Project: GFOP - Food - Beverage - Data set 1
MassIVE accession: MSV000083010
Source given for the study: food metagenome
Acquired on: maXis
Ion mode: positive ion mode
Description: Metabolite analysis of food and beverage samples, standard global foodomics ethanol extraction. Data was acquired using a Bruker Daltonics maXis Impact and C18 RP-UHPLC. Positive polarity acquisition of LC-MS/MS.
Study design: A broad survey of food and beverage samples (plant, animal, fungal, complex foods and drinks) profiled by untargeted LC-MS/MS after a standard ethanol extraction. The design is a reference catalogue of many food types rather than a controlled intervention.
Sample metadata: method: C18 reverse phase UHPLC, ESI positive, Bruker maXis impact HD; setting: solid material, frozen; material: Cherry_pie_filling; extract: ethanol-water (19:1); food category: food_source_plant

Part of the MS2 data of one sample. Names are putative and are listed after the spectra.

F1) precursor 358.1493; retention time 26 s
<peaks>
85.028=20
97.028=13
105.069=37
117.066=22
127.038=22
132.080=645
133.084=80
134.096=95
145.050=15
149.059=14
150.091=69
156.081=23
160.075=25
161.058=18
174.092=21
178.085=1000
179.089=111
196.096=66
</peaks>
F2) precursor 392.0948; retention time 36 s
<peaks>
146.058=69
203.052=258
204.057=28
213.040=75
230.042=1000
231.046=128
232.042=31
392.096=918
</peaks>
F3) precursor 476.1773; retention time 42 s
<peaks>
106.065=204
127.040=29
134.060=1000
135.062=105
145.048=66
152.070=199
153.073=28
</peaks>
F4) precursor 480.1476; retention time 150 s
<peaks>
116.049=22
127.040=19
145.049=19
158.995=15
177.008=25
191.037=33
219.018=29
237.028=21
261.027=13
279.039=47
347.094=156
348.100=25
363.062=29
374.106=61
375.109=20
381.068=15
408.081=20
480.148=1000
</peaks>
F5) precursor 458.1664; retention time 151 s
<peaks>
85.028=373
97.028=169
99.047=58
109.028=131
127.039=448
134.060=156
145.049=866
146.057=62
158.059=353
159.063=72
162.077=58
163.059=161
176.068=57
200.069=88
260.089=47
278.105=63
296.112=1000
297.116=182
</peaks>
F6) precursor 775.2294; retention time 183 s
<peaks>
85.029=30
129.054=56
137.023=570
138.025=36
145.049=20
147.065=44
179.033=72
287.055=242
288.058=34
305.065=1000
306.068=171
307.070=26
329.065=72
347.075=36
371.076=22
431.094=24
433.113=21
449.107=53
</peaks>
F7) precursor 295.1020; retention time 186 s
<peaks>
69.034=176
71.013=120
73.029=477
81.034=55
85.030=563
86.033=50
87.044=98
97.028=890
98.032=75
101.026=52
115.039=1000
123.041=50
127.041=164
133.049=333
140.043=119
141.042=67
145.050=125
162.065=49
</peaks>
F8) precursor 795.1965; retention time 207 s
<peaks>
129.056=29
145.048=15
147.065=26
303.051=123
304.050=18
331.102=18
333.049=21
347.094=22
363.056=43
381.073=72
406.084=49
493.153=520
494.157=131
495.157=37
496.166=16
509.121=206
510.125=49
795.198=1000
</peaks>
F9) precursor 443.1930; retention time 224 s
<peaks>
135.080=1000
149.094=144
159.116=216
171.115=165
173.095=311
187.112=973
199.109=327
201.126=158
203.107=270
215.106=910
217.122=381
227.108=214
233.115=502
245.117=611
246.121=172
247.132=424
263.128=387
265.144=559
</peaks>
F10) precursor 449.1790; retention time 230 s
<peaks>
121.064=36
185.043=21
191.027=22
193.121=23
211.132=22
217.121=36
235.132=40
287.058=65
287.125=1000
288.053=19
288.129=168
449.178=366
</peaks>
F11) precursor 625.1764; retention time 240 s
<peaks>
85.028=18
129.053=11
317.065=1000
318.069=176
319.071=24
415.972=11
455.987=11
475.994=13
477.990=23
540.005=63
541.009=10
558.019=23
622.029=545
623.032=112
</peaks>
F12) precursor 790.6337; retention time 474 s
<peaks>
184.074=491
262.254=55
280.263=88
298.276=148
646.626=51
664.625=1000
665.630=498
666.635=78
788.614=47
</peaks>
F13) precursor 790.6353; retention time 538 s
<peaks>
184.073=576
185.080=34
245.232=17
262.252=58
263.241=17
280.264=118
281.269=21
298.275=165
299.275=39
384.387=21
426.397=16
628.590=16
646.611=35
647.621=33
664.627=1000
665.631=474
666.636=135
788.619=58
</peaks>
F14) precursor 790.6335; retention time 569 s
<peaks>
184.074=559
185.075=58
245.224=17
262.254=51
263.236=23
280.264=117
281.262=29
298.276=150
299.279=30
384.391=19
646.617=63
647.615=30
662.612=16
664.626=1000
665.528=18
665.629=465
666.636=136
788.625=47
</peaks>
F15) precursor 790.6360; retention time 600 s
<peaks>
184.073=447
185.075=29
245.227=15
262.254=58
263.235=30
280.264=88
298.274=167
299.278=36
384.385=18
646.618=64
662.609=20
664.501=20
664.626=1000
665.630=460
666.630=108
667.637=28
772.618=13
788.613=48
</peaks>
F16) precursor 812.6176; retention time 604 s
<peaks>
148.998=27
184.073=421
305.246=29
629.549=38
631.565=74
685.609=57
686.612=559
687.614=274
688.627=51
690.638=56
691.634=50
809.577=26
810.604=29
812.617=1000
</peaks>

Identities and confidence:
F1 (358.1493): Likely formula C16H23NO8 ([M+H]+, ion C16H24NO8+). Likely class: Carboxylic acids and derivatives.
Assigned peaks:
132.080 = C9H10N+
134.096 = C9H12N+
150.091 = C9H12NO+
178.085 = C10H12NO2+
196.096 = C10H14NO3+
F2 (392.0948): Likely formula C16H19NO9 ([M+Na]+, ion C16H19NNaO9+). Confidence 0.98.
Assigned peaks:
146.058 = C7H9NNaO+
203.052 = C6H12NaO6+
213.040 = C9H9O6+
230.042 = C10H9NNaO4+
392.096 = C16H19NNaO9+ precursor
Candidates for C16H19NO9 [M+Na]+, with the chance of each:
O=C(O)CC1(OC2OC(CO)C(O)C(O)C2O)C(=O)Nc2ccccc21 (16%)
none of these (84%)
F3 (476.1773): Ion formula C20H30NO12+; adduct and structure open. Confidence 1.00.
Assigned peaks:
106.065 = C7H8N+
134.060 = C8H8NO+
145.048 = C6H9O4+
152.070 = C8H10NO2+
F4 (480.1476): amygdalin, N#CC(OC1OC(COC2OC(CO)C(O)C(O)C2O)C(O)C(O)C1O)c1ccccc1 or a close isomer (C20H27NO11, [M+Na]+). Confidence 0.96.
Assigned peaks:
116.049 = C8H6N+
145.049 = C6H9O4+
480.148 = C20H27NNaO11+ precursor
Candidates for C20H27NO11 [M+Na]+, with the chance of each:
amygdalin, N#CC(OC1OC(COC2OC(CO)C(O)C(O)C2O)C(O)C(O)C1O)c1ccccc1 (46%)
none of these (54%)
F5 (458.1664): C20H27NO11, seen as [M+H]+. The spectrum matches amygdalin, N#CC(OC1OC(COC2OC(CO)C(O)C(O)C2O)C(O)C(O)C1O)c1ccccc1 (MSI level 2). Stereochemistry is not determined.
Assigned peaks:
85.028 = C4H5O2+
97.028 = C5H5O2+
109.028 = C6H5O2+
127.039 = C6H7O3+
134.060 = C8H8NO+
145.049 = C6H9O4+
158.059 = C10H8NO+
163.059 = C6H11O5+
200.069 = C12H10NO2+
260.089 = C14H14NO4+
296.112 = C14H18NO6+
F6 (775.2294): Likely formula C33H42O21 ([M+H]+, ion C33H43O21+). Likely class: Flavonoids.
Assigned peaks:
129.054 = C6H9O3+
137.023 = C7H5O3+
147.065 = C6H11O4+
179.033 = C9H7O4+
287.055 = C15H11O6+
305.065 = C15H13O7+
329.065 = C17H13O7+
449.107 = C21H21O11+
F7 (295.1020): Ion formula C11H19O9+; adduct and structure open.
Assigned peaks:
69.034 = C4H5O+
71.013 = C3H3O2+
73.029 = C3H5O2+
81.034 = C5H5O+
85.030 = C4H5O2+
87.044 = C4H7O2+
97.028 = C5H5O2+
115.039 = C5H7O3+
133.049 = C5H9O4+
145.050 = C6H9O4+
F8 (795.1965): Likely formula C33H40O21 ([M+Na]+, ion C33H40NaO21+). Likely class: Flavonoids.
Assigned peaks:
129.056 = C6H9O3+
147.065 = C6H11O4+
303.051 = C15H11O7+
363.056 = C13H15O12+
795.198 = C33H40NaO21+ precursor
Candidates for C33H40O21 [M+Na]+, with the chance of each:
quercetin-3-O-glc-1-3-rham-1-6-glucoside, CC1OC(OCC2OC(Oc3c(-c4ccc(O)c(O)c4)oc4cc(O)cc(O)c4c3=O)C(O)C(O)C2O)C(O)C(OC2OC(CO)C(O)C(O)C2O)C1O (11%)
Quercetin 3-O-glucosylrutinoside, CC1OC(OCC2OC(Oc3c(-c4ccc(O)c(O)c4)oc4cc(O)cc(O)c4c3=O)C(O)C(O)C2O)C(O)C(O)C1OC1OC(CO)C(O)C(O)C1O (4%)
none of these (85%)
F9 (443.1930): Likely formula C21H30O10 ([M+H]+, ion C21H31O10+). Confidence 0.96.
Assigned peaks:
135.080 = C9H11O+
159.116 = C12H15+
171.115 = C13H15+
173.095 = C12H13O+
187.112 = C13H15O+
201.126 = C14H17O+
203.107 = C13H15O2+
215.106 = C14H15O2+
217.122 = C14H17O2+
227.108 = C15H15O2+
233.115 = C14H17O3+
245.117 = C15H17O3+
247.132 = C15H19O3+
263.128 = C15H19O4+
265.144 = C15H21O4+
Candidates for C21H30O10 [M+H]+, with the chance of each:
CC(C=CC1(O)C(C)=CC(=O)CC1(C)COC1OC(CO)C(O)C(O)C1O)=CC(=O)O (8%)
CC(C=CC1(O)C(COC2OC(CO)C(O)C(O)C2O)=CC(=O)CC1(C)C)=CC(=O)O (5%)
none of these (87%)
F10 (449.1790): Likely formula C21H30O9 ([M+Na]+, ion C21H30NaO9+). Confidence 0.92.
Assigned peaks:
235.132 = C14H19O3+
287.125 = C15H20NaO4+
449.178 = C21H30NaO9+ precursor
F11 (625.1764): Ion formula C28H33O16+; adduct and structure open. Likely class: Flavonoids. Confidence 1.00.
Assigned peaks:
317.065 = C16H13O7+
F12 (790.6337): Ion formula C44H89NO8P+; adduct and structure open.
Assigned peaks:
262.254 = C18H32N+
280.263 = C18H34NO+
298.276 = C18H36NO2+
646.626 = C39H85NO3P+
664.625 = C42H82NO4+
F13 (790.6353): Level 3: PC 36:0 | C44H88NO8P | [M+H]+.
Assigned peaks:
184.073 = C5H15NO4P+
262.252 = C18H32N+
280.264 = C18H34NO+
298.275 = C18H36NO2+
F14 (790.6335): Fragments are those of a phosphatidylcholine. Mass fits PC 36:0, C44H88NO8P, as [M+H]+.
Assigned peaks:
262.254 = C18H32N+
280.264 = C18H34NO+
666.636 = C42H84NO4+
F15 (790.6360): Ion formula C44H89NO8P+; adduct and structure open. Confidence 0.97.
Assigned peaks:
184.073 = C5H15NO4P+
262.254 = C18H32N+
280.264 = C18H34NO+
298.274 = C18H36NO2+
F16 (812.6176): [M+H]+ of PC 38:3, C46H86NO8P (rule-based lipid annotation).
Assigned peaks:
184.073 = C5H15NO4P+
305.246 = C20H33O2+
629.549 = C41H73O4+
631.565 = C41H75O4+
685.609 = C45H81O4+
690.638 = C44H84NO4+
812.617 = C46H87NO8P+ precursor
